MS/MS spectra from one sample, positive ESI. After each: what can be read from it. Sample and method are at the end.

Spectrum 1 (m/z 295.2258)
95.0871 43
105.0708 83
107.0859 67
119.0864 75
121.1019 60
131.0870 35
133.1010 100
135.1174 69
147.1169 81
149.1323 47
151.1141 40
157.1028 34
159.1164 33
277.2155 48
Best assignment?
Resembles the [M+H]+ spectrum of [(6S,9aS)-6,9a-dimethyl-1,3,4,5,5a,7,8,9-octahydrobenzo[e][2]benzofuran-6-yl]methanol (CC1(CO)CCCC2(C)C3=C(CCC12)COC3, m/z 237.1849); the precursor differs by +C3H6O. Ion C18H31O3+, neutral C18H30O3. Treat the relationship as a lead only. It comes off at 367 s.
Peak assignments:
105.0708 C8H9+
107.0859 C8H11+
119.0864 C9H11+
121.1019 C9H13+
133.1010 C10H13+
135.1174 C10H15+
147.1169 C11H15+
149.1323 C11H17+
159.1164 C12H15+
277.2155 C18H29O2+ (H2O lost)

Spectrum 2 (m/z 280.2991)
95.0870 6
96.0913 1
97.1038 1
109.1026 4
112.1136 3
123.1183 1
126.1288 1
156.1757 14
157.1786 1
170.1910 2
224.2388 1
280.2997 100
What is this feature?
Composition C19H38N+; not identified further. It comes off at 342 s.
Peak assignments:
126.1288 C8H16N+
156.1757 C10H22N+
170.1910 C11H24N+
280.2997 C19H38N+ precursor

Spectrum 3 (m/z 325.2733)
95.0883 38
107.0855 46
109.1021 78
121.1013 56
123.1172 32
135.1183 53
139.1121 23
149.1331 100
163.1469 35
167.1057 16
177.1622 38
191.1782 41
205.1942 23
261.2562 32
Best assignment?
C20H37O3+; most likely C20H36O3 as [M+H]+. No structure assigned. It comes off at 358 s.
Peak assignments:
107.0855 C8H11+
109.1021 C8H13+
121.1013 C9H13+
123.1172 C9H15+
139.1121 C9H15O+
149.1331 C11H17+

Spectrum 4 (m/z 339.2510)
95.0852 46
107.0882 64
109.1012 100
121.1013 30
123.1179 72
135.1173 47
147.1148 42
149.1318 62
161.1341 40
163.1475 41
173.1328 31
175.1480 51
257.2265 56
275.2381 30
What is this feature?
C20H35O4+; most likely C20H34O4 as [M+H]+. No structure assigned. It comes off at 343 s.
Peak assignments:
95.0852 C7H11+
109.1012 C8H13+
121.1013 C9H13+
123.1179 C9H15+
135.1173 C10H15+
149.1318 C11H17+
163.1475 C12H19+
173.1328 C13H17+
175.1480 C13H19+
257.2265 C19H29+ (CH6O4 lost)
275.2381 C19H31O+ (CH2O2 + H2O lost)

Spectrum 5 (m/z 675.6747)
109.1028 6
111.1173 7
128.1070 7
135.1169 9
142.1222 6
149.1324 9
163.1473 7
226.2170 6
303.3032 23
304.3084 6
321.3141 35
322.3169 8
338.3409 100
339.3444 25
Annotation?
Composition C44H87N2O2+; not identified further. It comes off at 505 s.
Peak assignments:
111.1173 C8H15+
128.1070 C7H14NO+
135.1169 C10H15+
142.1222 C8H16NO+
149.1324 C11H17+
226.2170 C14H28NO+
321.3141 C22H41O+
338.3409 C22H44NO+

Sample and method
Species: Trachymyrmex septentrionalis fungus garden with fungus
Instrument: maXis
Strain: JKS1884
Material: fungus garden
Extract: dichloromethane-methanol 2:1
Method: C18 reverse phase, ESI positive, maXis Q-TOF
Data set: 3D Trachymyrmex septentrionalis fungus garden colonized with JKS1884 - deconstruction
